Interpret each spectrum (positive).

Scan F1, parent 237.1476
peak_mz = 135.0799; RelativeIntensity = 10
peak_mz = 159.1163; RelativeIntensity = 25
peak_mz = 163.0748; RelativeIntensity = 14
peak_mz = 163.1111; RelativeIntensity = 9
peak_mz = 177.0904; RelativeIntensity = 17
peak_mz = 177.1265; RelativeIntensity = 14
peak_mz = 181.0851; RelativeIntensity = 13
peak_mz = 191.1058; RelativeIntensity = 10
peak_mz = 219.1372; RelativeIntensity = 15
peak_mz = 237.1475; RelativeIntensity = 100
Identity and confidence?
Ion C14H21O3+, likely [M+H]+ of C14H20O3; structure open. Retention 6.6 min.
Peak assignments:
237.1475 precursor
219.1372 C14H19O2+
191.1058 C12H15O2+
181.0851 C10H13O3+
177.1265 C12H17O+
177.0904 C11H13O2+
163.1111 C11H15O+
163.0748 C10H11O2+
159.1163 C12H15+
135.0799 C9H11O+

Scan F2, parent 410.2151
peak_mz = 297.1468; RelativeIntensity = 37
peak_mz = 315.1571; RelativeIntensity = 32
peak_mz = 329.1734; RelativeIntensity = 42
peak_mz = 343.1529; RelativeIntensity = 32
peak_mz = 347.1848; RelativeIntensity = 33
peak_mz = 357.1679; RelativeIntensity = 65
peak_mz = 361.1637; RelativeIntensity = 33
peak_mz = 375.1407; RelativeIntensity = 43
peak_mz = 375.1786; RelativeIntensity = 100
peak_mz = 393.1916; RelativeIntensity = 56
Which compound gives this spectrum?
Ion C21H32NO7+, likely [M+NH4]+ of C21H28O7; structure open. Retention 6.7 min.
Peak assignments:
375.1786 C21H27O6+
361.1637 C20H25O6+
357.1679 C21H25O5+
347.1848 C20H27O5+
343.1529 C20H23O5+
329.1734 C20H25O4+
315.1571 C19H23O4+
297.1468 C19H21O3+

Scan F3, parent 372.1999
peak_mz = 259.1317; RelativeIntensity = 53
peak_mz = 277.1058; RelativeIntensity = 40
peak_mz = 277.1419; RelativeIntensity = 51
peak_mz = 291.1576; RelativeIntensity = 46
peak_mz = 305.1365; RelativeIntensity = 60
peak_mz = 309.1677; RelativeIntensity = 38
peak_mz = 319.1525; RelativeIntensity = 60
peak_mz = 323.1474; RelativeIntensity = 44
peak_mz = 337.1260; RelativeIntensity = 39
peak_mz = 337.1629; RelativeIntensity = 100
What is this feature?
Ion C18H30NO7+, likely [M+NH4]+ of C18H26O7; structure open. Retention 6.4 min.
Peak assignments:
337.1629 C18H25O6+
323.1474 C17H23O6+
319.1525 C18H23O5+
309.1677 C17H25O5+
305.1365 C17H21O5+
291.1576 C17H23O4+
277.1419 C16H21O4+
277.1058 C15H17O5+
259.1317 C16H19O3+

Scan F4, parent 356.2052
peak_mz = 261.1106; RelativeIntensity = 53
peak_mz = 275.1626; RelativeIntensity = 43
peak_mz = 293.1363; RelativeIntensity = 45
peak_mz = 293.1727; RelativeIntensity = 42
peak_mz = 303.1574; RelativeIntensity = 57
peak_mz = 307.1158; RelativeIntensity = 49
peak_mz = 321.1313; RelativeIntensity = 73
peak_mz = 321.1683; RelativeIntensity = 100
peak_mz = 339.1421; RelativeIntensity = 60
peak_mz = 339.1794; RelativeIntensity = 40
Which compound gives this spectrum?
Ion C18H30NO6+, likely [M+NH4]+ of C18H26O6; structure open. Retention 6.3 min.
Peak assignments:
339.1794 C18H27O6+
321.1683 C18H25O5+
303.1574 C18H23O4+
293.1727 C17H25O4+
293.1363 C16H21O5+
275.1626 C17H23O3+
261.1106 C15H17O4+

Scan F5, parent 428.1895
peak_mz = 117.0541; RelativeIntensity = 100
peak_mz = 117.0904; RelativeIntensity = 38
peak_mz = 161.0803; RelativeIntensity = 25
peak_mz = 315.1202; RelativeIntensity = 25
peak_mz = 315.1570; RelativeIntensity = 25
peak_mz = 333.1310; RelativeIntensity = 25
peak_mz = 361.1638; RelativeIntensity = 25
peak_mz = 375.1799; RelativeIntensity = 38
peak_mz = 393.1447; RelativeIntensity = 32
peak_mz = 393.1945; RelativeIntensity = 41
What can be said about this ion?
Ion C20H30NO9+, likely [M+NH4]+ of C20H26O9; structure open. Retention 6.3 min.
Peak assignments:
333.1310 C18H21O6+
315.1570 C19H23O4+
161.0803 C7H13O4+
117.0904 C6H13O2+
117.0541 C5H9O3+

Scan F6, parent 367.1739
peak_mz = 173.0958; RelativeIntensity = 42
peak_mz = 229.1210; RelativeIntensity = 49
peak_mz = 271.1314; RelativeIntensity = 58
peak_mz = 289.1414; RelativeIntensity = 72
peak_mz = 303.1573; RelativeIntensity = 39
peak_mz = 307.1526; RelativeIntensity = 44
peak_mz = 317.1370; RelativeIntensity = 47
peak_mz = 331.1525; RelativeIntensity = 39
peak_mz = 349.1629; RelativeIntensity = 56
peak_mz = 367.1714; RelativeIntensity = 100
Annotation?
No annotation. Retention 6.5 min.

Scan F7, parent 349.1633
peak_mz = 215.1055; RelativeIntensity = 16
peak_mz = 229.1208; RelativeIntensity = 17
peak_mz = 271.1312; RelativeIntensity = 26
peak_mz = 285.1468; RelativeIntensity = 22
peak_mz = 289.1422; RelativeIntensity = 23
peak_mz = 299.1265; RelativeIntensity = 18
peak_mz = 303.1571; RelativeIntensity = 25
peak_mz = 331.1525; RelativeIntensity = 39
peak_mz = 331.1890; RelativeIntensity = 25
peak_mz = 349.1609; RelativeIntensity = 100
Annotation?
No confident match or formula. Retention 6.5 min.

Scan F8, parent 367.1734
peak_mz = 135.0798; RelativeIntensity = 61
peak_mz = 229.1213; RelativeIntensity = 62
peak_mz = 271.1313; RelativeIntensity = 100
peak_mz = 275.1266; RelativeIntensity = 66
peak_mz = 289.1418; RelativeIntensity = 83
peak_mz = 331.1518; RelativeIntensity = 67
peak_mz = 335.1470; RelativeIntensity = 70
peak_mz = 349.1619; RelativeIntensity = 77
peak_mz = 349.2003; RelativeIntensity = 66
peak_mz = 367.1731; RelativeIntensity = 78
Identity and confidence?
Composition C19H27O7+; not identified further. Retention 6.8 min.
Peak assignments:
367.1731 precursor
335.1470 C18H23O6+
331.1518 C19H23O5+
289.1418 C17H21O4+
275.1266 C16H19O4+
271.1313 C17H19O3+
229.1213 C15H17O2+
135.0798 C9H11O+

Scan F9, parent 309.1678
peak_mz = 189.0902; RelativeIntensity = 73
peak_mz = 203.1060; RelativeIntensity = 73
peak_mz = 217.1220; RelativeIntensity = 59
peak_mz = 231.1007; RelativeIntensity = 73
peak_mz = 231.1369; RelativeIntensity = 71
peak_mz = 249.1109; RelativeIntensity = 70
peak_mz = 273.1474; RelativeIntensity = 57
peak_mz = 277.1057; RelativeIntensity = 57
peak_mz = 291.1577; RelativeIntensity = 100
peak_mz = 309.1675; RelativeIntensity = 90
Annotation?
Composition C17H25O5+; not identified further. Retention 6.5 min.
Peak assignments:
309.1675 precursor
291.1577 C17H23O4+
273.1474 C17H21O3+
249.1109 C14H17O4+
231.1369 C15H19O2+
231.1007 C14H15O3+
217.1220 C14H17O2+
203.1060 C13H15O2+
189.0902 C12H13O2+

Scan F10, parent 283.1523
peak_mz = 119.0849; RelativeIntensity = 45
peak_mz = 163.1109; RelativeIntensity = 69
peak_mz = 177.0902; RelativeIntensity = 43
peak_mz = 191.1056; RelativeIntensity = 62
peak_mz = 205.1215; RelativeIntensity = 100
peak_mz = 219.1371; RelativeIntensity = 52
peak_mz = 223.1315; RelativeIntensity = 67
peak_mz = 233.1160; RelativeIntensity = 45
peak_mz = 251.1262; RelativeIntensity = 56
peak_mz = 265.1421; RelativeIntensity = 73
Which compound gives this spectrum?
Ion C15H23O5+, likely [M+H]+ of C15H22O5; structure open. Retention 6.8 min.
Peak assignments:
265.1421 C15H21O4+
251.1262 C14H19O4+
233.1160 C14H17O3+
223.1315 C13H19O3+
219.1371 C14H19O2+
205.1215 C13H17O2+
191.1056 C12H15O2+
177.0902 C11H13O2+
163.1109 C11H15O+
119.0849 C9H11+
Ranked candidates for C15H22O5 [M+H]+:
0.45 artemisinin, CC1CCC2C(C)C(=O)OC3OC4(C)CCC1C32OO4
0.06 3,4-dimethyl-5-carboxyethyl-2-furanhexanoic acid, Cc1c(CCCCCC(=O)O)oc(CCC(=O)O)c1C
0.06 CC1CCC2C(C)C(=O)OC3OC4(C)OC4CC1C32O
0.05 CCC12CCC3C(C)CCC4CC(=O)OC(O1)C43OO2
0.38 not listed

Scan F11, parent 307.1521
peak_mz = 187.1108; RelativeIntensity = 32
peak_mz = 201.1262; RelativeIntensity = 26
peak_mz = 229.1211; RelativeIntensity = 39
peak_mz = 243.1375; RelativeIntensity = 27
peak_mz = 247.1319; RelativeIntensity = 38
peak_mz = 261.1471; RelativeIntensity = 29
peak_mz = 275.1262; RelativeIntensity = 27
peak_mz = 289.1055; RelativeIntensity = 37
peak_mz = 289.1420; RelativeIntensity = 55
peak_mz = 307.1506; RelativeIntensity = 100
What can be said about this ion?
Not annotated. Retention 6.4 min.

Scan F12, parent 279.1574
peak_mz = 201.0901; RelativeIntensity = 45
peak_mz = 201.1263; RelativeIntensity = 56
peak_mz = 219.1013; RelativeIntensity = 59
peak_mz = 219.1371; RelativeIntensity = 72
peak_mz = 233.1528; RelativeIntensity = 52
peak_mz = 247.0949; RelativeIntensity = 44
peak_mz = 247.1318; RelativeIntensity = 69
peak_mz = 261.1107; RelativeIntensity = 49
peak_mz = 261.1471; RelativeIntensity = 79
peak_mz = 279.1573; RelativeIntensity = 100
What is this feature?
Composition C16H23O4+; not identified further. Retention 6.8 min.
Peak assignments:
279.1573 precursor
261.1471 C16H21O3+
247.1318 C15H19O3+
233.1528 C15H21O2+
219.1371 C14H19O2+
219.1013 C13H15O3+
201.1263 C14H17O+
201.0901 C13H13O2+

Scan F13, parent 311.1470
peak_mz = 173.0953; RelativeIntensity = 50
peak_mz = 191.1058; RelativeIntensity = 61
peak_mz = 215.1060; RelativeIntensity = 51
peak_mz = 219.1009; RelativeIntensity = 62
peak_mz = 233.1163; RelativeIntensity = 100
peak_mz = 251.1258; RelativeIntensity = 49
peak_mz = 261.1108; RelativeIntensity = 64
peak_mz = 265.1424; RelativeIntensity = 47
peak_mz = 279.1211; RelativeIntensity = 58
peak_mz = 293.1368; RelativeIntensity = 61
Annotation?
Ion C16H23O6+, likely [M+H]+ of C16H22O6; structure open. Retention 6.3 min.
Peak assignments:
293.1368 C16H21O5+
279.1211 C15H19O5+
265.1424 C15H21O4+
261.1108 C15H17O4+
251.1258 C14H19O4+
233.1163 C14H17O3+
219.1009 C13H15O3+
215.1060 C14H15O2+
191.1058 C12H15O2+
173.0953 C12H13O+

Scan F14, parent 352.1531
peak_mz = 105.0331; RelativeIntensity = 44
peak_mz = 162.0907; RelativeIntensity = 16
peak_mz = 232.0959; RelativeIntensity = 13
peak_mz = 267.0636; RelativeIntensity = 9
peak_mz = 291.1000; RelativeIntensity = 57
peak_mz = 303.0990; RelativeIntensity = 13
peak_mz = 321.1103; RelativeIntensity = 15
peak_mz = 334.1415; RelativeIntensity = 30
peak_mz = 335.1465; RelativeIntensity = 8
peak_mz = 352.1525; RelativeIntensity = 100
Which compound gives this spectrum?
Composition C21H22NO4+; not identified further. Retention 6.7 min.
Peak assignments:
352.1525 precursor
334.1415 C21H20NO3+
321.1103 C20H17O4+
291.1000 C19H15O3+
267.0636 C16H11O4+
232.0959 C13H14NO3+
162.0907 C10H12NO+
105.0331 C7H5O+

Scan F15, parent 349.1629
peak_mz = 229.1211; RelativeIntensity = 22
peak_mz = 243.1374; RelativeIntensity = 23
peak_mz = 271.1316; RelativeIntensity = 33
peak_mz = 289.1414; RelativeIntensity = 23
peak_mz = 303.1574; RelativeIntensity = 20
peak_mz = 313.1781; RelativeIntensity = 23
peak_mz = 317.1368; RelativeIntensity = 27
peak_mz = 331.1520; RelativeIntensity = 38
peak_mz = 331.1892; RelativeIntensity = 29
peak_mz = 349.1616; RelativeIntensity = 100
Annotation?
Composition C19H25O6+; not identified further. Retention 6.8 min.
Peak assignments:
349.1616 precursor
331.1520 C19H23O5+
317.1368 C18H21O5+
303.1574 C18H23O4+
289.1414 C17H21O4+
271.1316 C17H19O3+
243.1374 C16H19O2+
229.1211 C15H17O2+

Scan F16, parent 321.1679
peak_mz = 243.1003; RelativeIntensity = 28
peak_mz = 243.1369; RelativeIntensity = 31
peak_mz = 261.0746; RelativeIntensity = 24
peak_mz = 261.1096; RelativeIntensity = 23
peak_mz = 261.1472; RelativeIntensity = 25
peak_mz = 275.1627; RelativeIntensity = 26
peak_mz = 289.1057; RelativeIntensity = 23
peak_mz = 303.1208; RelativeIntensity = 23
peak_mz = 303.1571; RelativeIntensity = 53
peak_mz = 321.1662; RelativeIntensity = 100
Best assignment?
Unassigned. Retention 6.6 min.

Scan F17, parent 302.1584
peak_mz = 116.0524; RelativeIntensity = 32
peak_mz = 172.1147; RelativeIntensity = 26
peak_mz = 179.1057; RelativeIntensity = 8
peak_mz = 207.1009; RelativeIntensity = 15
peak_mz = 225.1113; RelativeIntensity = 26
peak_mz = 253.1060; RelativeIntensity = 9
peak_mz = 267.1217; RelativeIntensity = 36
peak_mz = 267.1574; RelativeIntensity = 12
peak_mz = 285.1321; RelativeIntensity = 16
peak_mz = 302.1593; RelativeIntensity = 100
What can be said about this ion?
Ion C14H24NO6+, likely [M+NH4]+ of C14H20O6; structure open. Retention 6.8 min.
Peak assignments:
302.1593 precursor
285.1321 C14H21O6+
267.1217 C14H19O5+
253.1060 C13H17O5+
225.1113 C12H17O4+
207.1009 C12H15O3+
179.1057 C11H15O2+

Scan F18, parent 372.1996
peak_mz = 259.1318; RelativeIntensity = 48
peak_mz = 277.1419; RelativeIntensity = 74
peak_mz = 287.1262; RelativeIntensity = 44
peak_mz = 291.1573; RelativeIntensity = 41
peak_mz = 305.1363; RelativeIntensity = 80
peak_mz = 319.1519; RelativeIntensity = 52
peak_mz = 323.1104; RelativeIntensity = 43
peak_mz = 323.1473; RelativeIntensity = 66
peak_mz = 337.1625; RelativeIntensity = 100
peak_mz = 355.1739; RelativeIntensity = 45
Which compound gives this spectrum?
Ion C18H30NO7+, likely [M+NH4]+ of C18H26O7; structure open. Likely class: Prenol lipids. Retention 6.8 min.
Peak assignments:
355.1739 C18H27O7+
337.1625 C18H25O6+
323.1473 C17H23O6+
319.1519 C18H23O5+
305.1363 C17H21O5+
291.1573 C17H23O4+
287.1262 C17H19O4+
277.1419 C16H21O4+
259.1318 C16H19O3+

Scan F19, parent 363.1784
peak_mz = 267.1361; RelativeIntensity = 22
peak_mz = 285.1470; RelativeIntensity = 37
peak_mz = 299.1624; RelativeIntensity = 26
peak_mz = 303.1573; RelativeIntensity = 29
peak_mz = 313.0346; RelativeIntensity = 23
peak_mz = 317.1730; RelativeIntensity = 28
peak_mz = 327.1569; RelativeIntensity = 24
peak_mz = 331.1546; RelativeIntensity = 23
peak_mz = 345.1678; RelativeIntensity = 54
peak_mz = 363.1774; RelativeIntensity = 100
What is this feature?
Composition C20H27O6+; not identified further. Retention 6.8 min.
Peak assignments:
363.1774 precursor
345.1678 C20H25O5+
327.1569 C20H23O4+
317.1730 C19H25O4+
303.1573 C18H23O4+
299.1624 C19H23O3+
285.1470 C18H21O3+
267.1361 C18H19O2+

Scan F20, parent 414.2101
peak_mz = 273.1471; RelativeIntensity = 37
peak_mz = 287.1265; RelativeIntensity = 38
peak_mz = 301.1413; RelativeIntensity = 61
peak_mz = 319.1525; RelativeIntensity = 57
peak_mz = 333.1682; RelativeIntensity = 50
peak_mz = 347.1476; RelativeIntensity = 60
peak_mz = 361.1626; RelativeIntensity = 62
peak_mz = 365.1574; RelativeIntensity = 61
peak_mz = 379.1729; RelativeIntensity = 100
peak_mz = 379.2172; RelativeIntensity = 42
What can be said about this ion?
Ion C20H32NO8+, likely [M+NH4]+ of C20H28O8; structure open. Retention 6.8 min.
Peak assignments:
379.1729 C20H27O7+
365.1574 C19H25O7+
361.1626 C20H25O6+
347.1476 C19H23O6+
333.1682 C19H25O5+
319.1525 C18H23O5+
301.1413 C18H21O4+
287.1265 C17H19O4+
273.1471 C17H21O3+

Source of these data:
Source given for the study: environmental samples
Instrument: Q Exactive
Material: soil dissolved organic matter
Extract: solid phase extraction (PPL), methanol
Method: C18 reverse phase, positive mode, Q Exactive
Title: Soil DOM
Tags: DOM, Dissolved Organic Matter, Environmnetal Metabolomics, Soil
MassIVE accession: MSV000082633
